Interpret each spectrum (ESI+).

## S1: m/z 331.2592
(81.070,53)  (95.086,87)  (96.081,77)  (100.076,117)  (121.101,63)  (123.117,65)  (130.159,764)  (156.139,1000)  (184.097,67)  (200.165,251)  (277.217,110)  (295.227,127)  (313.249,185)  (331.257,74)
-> C17H35N2O4+; most likely C17H34N2O4 as [M+H]+. No structure assigned. RT 8.8 min.
Fragment ions: 81.070 C6H9+; 95.086 C7H11+; 96.081 C6H10N+; 100.076 C5H10NO+; 121.101 C9H13+; 123.117 C9H15+; 130.159 C8H20N+; 156.139 C9H18NO+; 200.165 C11H22NO2+; 313.249 C17H33N2O3+; 331.257 precursor

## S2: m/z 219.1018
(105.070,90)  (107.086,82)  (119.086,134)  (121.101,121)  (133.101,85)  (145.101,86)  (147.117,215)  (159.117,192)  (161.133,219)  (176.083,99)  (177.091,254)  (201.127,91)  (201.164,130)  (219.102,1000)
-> Composition C13H15O3+; not identified further. RT 9.6 min.
Fragment ions: 105.070 C8H9+; 107.086 C8H11+; 119.086 C9H11+; 121.101 C9H13+; 133.101 C10H13+; 145.101 C11H13+; 147.117 C11H15+; 176.083 C11H12O2+•; 177.091 C11H13O2+; 219.102 precursor

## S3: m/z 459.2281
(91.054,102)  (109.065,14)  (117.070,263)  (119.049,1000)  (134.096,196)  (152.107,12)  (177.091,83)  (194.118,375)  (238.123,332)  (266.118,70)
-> C28H31N2O4+; most likely C28H30N2O4 as [M+H]+. No structure assigned. RT 9.9 min.
Ranked candidates for C28H30N2O4 [M+H]+: CC(=O)OCC(Cc1ccccc1)NC(=O)C(Cc1ccccc1)NC(=O)c1ccc(C)cc1 (in silico) 0.17; not listed 0.83
Fragment ions: 91.054 C7H7+; 117.070 C9H9+; 119.049 C8H7O+; 134.096 C9H12N+; 177.091 C11H13O2+; 194.118 C11H16NO2+; 238.123 C16H16NO+; 266.118 C17H16NO2+

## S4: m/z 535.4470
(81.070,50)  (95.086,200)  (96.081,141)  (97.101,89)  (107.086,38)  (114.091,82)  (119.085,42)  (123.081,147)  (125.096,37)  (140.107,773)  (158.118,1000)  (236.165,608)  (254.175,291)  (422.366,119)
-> Composition C32H59N2O4+; not identified further. RT 11.4 min.
Fragment ions: 81.070 C6H9+; 95.086 C7H11+; 96.081 C6H10N+; 97.101 C7H13+; 114.091 C6H12NO+; 119.085 C9H11+; 123.081 C8H11O+; 140.107 C8H14NO+; 158.118 C8H16NO2+; 236.165 C14H22NO2+; 254.175 C14H24NO3+; 422.366 C29H46N2+•

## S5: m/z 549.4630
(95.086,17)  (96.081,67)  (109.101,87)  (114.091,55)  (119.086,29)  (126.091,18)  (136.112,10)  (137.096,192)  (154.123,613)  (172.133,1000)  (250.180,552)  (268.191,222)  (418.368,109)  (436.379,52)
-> Ion formula probably C33H61N2O4+. This ion alone may not settle the call. RT 11.5 min.
Fragment ions: 96.081 C6H10N+; 109.101 C8H13+; 114.091 C6H12NO+; 137.096 C9H13O+; 154.123 C9H16NO+; 172.133 C9H18NO2+; 250.180 C15H24NO2+; 268.191 C15H26NO3+; 418.368 C27H48NO2+; 436.379 C27H50NO3+

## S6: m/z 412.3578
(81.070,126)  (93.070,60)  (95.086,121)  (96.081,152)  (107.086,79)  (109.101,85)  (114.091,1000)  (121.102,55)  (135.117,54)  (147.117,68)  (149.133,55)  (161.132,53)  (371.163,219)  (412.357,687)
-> Composition C28H46NO+; not identified further. RT 12.5 min.
Fragment ions: 81.070 C6H9+; 93.070 C7H9+; 95.086 C7H11+; 96.081 C6H10N+; 107.086 C8H11+; 109.101 C8H13+; 114.091 C6H12NO+; 121.102 C9H13+; 135.117 C10H15+; 147.117 C11H15+; 149.133 C11H17+; 161.132 C12H17+; 412.357 precursor

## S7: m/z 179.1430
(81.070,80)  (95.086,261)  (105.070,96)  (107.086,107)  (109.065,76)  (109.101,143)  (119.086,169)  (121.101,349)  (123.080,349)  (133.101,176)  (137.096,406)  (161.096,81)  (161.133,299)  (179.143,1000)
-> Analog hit: 10-Hydroxydecanoic acid | O=C(O)CCCCCCCCCO | [M+H-2H2O]+ | delta +26.0157 | +C2H2. That gives C12H19O+. Probably C2H2 more (two carbons and a double bond); the site is not known. The link is tentative. RT 6.9 min.
Fragment ions: 81.070 C6H9+; 95.086 C7H11+; 105.070 C8H9+; 107.086 C8H11+; 109.065 C7H9O+; 109.101 C8H13+; 119.086 C9H11+; 121.101 C9H13+; 123.080 C8H11O+; 133.101 C10H13+; 137.096 C9H13O+; 161.133 C12H17+; 179.143 precursor

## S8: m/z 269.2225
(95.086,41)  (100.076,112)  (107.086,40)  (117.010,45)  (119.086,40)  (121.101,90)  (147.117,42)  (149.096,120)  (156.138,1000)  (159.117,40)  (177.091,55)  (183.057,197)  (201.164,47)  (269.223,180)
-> Composition C15H29N2O2+; not identified further. This ion alone may not settle the call. RT 9.4 min.
Fragment ions: 95.086 C7H11+; 100.076 C5H10NO+; 119.086 C9H11+; 121.101 C9H13+; 147.117 C11H15+; 156.138 C9H18NO+; 269.223 precursor

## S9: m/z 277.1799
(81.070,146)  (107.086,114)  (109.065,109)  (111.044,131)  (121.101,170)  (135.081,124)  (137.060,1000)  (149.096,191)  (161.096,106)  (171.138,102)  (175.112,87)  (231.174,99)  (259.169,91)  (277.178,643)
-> Unassigned. RT 9.0 min.

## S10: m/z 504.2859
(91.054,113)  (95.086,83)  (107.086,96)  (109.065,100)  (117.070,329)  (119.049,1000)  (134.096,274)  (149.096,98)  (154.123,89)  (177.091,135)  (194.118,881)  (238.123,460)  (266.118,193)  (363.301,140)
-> Composition C30H38N3O4+; not identified further. RT 9.9 min.
Fragment ions: 91.054 C7H7+; 95.086 C7H11+; 107.086 C8H11+; 109.065 C7H9O+; 117.070 C9H9+; 119.049 C8H7O+; 134.096 C9H12N+; 149.096 C10H13O+; 154.123 C9H16NO+; 177.091 C11H13O2+; 194.118 C11H16NO2+; 238.123 C16H16NO+; 266.118 C17H16NO2+

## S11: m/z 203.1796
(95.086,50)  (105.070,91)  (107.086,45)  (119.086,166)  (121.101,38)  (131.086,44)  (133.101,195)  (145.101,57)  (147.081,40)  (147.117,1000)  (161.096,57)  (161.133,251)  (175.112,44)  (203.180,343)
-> Composition C15H23+; not identified further. RT 9.9 min.
Fragment ions: 95.086 C7H11+; 105.070 C8H9+; 107.086 C8H11+; 119.086 C9H11+; 131.086 C10H11+; 133.101 C10H13+; 145.101 C11H13+; 147.117 C11H15+; 161.133 C12H17+; 203.180 precursor

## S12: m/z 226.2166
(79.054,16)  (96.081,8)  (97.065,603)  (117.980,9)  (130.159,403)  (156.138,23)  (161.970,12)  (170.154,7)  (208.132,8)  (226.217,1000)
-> Composition C14H28NO+; not identified further. RT 10.4 min.
Fragment ions: 97.065 C6H9O+; 130.159 C8H20N+; 226.217 precursor

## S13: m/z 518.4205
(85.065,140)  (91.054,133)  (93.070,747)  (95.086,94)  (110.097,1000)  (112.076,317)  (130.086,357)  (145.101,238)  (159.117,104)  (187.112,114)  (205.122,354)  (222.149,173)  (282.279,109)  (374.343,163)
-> Composition C32H56NO4+; not identified further. RT 12.1 min.
Fragment ions: 85.065 C5H9O+; 91.054 C7H7+; 93.070 C7H9+; 95.086 C7H11+; 110.097 C7H12N+; 112.076 C6H10NO+; 130.086 C6H12NO2+; 145.101 C11H13+; 159.117 C12H15+; 187.112 C13H15O+; 205.122 C13H17O2+; 222.149 C13H20NO2+; 282.279 C18H36NO+

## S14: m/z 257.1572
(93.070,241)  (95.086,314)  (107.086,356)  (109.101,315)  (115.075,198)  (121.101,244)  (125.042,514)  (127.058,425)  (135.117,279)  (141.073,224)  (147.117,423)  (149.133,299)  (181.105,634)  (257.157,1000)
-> Composition C14H25O2S+; not identified further. RT 8.0 min.
Fragment ions: 93.070 C7H9+; 95.086 C7H11+; 107.086 C8H11+; 109.101 C8H13+; 115.075 C6H11O2+; 121.101 C9H13+; 125.042 C7H9S+; 127.058 C7H11S+; 135.117 C10H15+; 141.073 C8H13S+; 147.117 C11H15+; 149.133 C11H17+; 181.105 C11H17S+; 257.157 precursor

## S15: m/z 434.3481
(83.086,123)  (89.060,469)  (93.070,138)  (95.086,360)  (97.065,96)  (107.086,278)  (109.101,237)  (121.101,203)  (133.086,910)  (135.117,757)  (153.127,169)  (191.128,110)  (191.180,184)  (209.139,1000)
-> Composition C23H48NO6+; not identified further. RT 10.0 min.
Fragment ions: 83.086 C6H11+; 93.070 C7H9+; 95.086 C7H11+; 97.065 C6H9O+; 107.086 C8H11+; 109.101 C8H13+; 121.101 C9H13+; 135.117 C10H15+; 153.127 C10H17O+; 191.128 C9H19O4+; 191.180 C14H23+; 209.139 C9H21O5+

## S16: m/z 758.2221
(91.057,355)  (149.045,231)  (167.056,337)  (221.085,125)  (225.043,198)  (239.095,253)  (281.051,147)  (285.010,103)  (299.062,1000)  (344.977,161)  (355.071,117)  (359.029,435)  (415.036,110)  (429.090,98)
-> Not annotated. RT 12.0 min.

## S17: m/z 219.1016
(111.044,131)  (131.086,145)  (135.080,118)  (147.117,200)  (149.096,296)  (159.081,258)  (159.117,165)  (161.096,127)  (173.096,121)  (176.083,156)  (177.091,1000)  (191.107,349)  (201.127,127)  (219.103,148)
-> Composition C13H15O3+; not identified further. RT 7.4 min.
Fragment ions: 111.044 C6H7O2+; 131.086 C10H11+; 135.080 C9H11O+; 147.117 C11H15+; 149.096 C10H13O+; 159.081 C11H11O+; 161.096 C11H13O+; 173.096 C12H13O+; 176.083 C11H12O2+•; 177.091 C11H13O2+; 191.107 C12H15O2+; 219.103 precursor

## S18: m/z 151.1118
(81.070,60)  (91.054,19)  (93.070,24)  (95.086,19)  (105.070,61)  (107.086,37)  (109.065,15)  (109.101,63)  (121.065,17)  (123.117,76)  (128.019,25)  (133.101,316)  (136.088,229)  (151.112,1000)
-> Composition C10H15O+; not identified further. RT 7.9 min.
Fragment ions: 81.070 C6H9+; 91.054 C7H7+; 93.070 C7H9+; 95.086 C7H11+; 105.070 C8H9+; 107.086 C8H11+; 109.065 C7H9O+; 109.101 C8H13+; 121.065 C8H9O+; 123.117 C9H15+; 133.101 C10H13+; 136.088 C9H12O+•; 151.112 precursor

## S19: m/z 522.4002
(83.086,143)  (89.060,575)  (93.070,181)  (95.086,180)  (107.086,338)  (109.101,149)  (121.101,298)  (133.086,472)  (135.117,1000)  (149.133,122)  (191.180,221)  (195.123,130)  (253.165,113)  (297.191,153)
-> C27H56NO8+; most likely C27H52O8 as [M+NH4]+. No structure assigned. RT 10.1 min.
Fragment ions: 83.086 C6H11+; 93.070 C7H9+; 95.086 C7H11+; 107.086 C8H11+; 109.101 C8H13+; 121.101 C9H13+; 135.117 C10H15+; 149.133 C11H17+; 191.180 C14H23+; 195.123 C8H19O5+; 253.165 C11H25O6+; 297.191 C13H29O7+

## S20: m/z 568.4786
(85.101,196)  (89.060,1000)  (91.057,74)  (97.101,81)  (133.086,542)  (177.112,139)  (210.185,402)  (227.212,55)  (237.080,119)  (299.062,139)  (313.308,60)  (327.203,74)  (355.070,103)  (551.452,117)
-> Composition C30H66NO8+; not identified further. RT 12.0 min.
Fragment ions: 85.101 C6H13+; 97.101 C7H13+; 210.185 C13H24NO+; 551.452 C30H63O8+

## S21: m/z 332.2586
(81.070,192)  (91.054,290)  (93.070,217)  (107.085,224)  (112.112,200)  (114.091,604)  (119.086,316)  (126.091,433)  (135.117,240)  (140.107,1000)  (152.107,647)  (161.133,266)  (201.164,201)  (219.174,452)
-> C21H34NO2+; most likely C21H33NO2 as [M+H]+. No structure assigned. RT 10.4 min.
Fragment ions: 81.070 C6H9+; 91.054 C7H7+; 93.070 C7H9+; 107.085 C8H11+; 112.112 C7H14N+; 114.091 C6H12NO+; 119.086 C9H11+; 126.091 C7H12NO+; 135.117 C10H15+; 140.107 C8H14NO+; 152.107 C9H14NO+; 161.133 C12H17+; 201.164 C15H21+; 219.174 C15H23O+

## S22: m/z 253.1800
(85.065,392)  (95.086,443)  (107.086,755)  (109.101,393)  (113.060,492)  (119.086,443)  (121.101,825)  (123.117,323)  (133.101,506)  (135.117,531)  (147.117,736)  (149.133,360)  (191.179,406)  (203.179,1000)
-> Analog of b-Caryophyllene oxide (C=C1CCC2OC2(C)CCC2C1CC2(C)C); mass difference +31.9898, +O2. Likely C15H24O3, observed as [M+H]+. Treat the relationship as a lead only. RT 9.8 min.
Fragment ions: 85.065 C5H9O+; 95.086 C7H11+; 107.086 C8H11+; 109.101 C8H13+; 113.060 C6H9O2+; 119.086 C9H11+; 121.101 C9H13+; 123.117 C9H15+; 133.101 C10H13+; 135.117 C10H15+; 147.117 C11H15+; 149.133 C11H17+

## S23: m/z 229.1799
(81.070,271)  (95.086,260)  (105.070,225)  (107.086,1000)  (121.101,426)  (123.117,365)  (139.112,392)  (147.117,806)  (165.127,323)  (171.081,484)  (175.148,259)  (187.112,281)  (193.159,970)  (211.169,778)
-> Composition C13H25O3+; not identified further. RT 7.0 min.
Fragment ions: 81.070 C6H9+; 95.086 C7H11+; 105.070 C8H9+; 107.086 C8H11+; 121.101 C9H13+; 123.117 C9H15+; 139.112 C9H15O+; 147.117 C11H15+; 165.127 C11H17O+; 175.148 C13H19+; 193.159 C13H21O+; 211.169 C13H23O2+

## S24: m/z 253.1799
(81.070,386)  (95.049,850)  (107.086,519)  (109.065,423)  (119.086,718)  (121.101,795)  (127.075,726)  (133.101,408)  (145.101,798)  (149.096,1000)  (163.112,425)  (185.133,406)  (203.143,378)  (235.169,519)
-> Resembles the [M+H-H2O]+ spectrum of Dihydroartemisinin (CC1CCC2C(C)C(O)OC3OC4(C)CCC1C32OO4, m/z 267.1591); the precursor differs by +H2 -O. Ion formula C15H25O3+. The link is tentative. RT 8.9 min.
Fragment ions: 81.070 C6H9+; 95.049 C6H7O+; 107.086 C8H11+; 109.065 C7H9O+; 119.086 C9H11+; 121.101 C9H13+; 133.101 C10H13+; 149.096 C10H13O+; 163.112 C11H15O+; 185.133 C14H17+; 203.143 C14H19O+; 235.169 C15H23O2+

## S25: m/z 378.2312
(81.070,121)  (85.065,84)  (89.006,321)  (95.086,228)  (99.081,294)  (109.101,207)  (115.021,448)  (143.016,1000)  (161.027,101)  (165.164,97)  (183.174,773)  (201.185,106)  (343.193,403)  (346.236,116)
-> C18H36NO5S+; most likely C18H32O5S as [M+NH4]+. No structure assigned. RT 10.1 min.
Fragment ions: 81.070 C6H9+; 85.065 C5H9O+; 89.006 C3H5OS+; 95.086 C7H11+; 99.081 C6H11O+; 109.101 C8H13+; 115.021 C5H7OS+; 143.016 C6H7O2S+; 161.027 C6H9O3S+; 165.164 C12H21+; 183.174 C12H23O+; 201.185 C12H25O2+; 343.193 C18H31O4S+

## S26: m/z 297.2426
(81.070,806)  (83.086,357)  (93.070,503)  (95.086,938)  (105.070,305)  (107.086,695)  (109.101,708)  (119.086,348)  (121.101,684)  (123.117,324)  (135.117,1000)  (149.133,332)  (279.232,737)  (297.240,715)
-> Tentative: FA 18:2;O (C18H32O3, [M+H]+). RT 9.8 min.
Fragment ions: 81.070 C6H9+; 83.086 C6H11+; 93.070 C7H9+; 95.086 C7H11+; 105.070 C8H9+; 107.086 C8H11+; 109.101 C8H13+; 119.086 C9H11+; 121.101 C9H13+; 123.117 C9H15+; 135.117 C10H15+; 149.133 C11H17+; 279.232 C18H31O2+; 297.240 precursor

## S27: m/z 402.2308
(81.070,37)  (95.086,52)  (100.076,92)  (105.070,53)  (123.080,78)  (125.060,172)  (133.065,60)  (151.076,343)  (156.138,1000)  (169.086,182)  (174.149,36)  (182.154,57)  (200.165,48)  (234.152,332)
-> Precursor ion composition C20H36NO5S+; no structure assigned. RT 10.5 min.
Fragment ions: 95.086 C7H11+; 100.076 C5H10NO+; 105.070 C8H9+; 123.080 C8H11O+; 125.060 C7H9O2+; 133.065 C9H9O+; 151.076 C9H11O2+; 156.138 C9H18NO+; 169.086 C9H13O3+; 182.154 C11H20NO+; 200.165 C11H22NO2+; 234.152 C11H24NO2S+

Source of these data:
Source given for the study: environmental samples
MS platform: Q Exactive
Study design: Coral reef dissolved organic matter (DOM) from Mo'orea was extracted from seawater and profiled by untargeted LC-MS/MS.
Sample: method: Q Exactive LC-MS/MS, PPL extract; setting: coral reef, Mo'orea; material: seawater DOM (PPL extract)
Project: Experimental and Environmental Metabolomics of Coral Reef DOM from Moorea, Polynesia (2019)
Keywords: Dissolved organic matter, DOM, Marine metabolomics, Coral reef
